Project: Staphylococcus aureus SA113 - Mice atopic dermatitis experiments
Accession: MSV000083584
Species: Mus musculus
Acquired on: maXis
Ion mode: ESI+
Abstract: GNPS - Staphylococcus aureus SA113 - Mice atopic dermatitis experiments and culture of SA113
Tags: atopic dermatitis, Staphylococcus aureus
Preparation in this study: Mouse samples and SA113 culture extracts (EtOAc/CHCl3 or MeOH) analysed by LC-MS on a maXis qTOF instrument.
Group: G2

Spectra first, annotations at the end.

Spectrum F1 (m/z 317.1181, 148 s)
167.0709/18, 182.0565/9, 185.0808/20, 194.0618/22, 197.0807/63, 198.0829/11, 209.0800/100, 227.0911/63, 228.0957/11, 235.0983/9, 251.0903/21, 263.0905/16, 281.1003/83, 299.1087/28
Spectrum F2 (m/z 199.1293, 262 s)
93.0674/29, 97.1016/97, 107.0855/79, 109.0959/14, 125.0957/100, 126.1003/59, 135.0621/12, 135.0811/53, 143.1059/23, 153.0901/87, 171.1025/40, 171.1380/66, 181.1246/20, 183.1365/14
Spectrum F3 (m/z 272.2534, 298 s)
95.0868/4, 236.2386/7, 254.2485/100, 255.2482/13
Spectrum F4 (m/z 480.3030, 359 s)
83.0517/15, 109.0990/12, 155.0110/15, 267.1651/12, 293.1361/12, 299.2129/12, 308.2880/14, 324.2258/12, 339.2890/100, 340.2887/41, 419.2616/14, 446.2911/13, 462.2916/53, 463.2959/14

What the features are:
F1 (317.1181): Likely formula C14H20O8 ([M+H]+, ion C14H21O8+). Estimated probability 0.95.
Peaks: m/z 167.0709 C9H11O3+; m/z 185.0808 C9H13O4+; m/z 197.0807 C10H13O4+; m/z 209.0800 C11H13O4+; m/z 227.0911 C11H15O5+; m/z 235.0983 C13H15O4+; m/z 251.0903 C13H15O5+; m/z 263.0905 C14H15O5+; m/z 281.1003 C14H17O6+
F2 (199.1293): Ion formula C11H19O3+; adduct and structure open. Estimated probability 1.00.
Peaks: m/z 97.1016 C7H13+; m/z 107.0855 C8H11+; m/z 125.0957 C8H13O+; m/z 135.0811 C9H11O+; m/z 143.1059 C8H15O2+; m/z 153.0901 C9H13O2+; m/z 171.1025 C9H15O3+; m/z 171.1380 C10H19O2+; m/z 181.1246 C11H17O2+
F3 (272.2534): Likely formula C16H33NO2 ([M+H]+, ion C16H34NO2+). Estimated probability 0.96.
Peaks: m/z 95.0868 C7H11+; m/z 236.2386 C16H30N+; m/z 254.2485 C16H32NO+
F4 (480.3030): Fragments are those of a lysophosphatidylethanolamine. Mass fits LPE 18:1, C23H46NO7P, as [M+H]+. Double-bond position and branching are not determined.
Peaks: m/z 155.0110 C3H8O5P+; m/z 339.2890 C21H39O3+
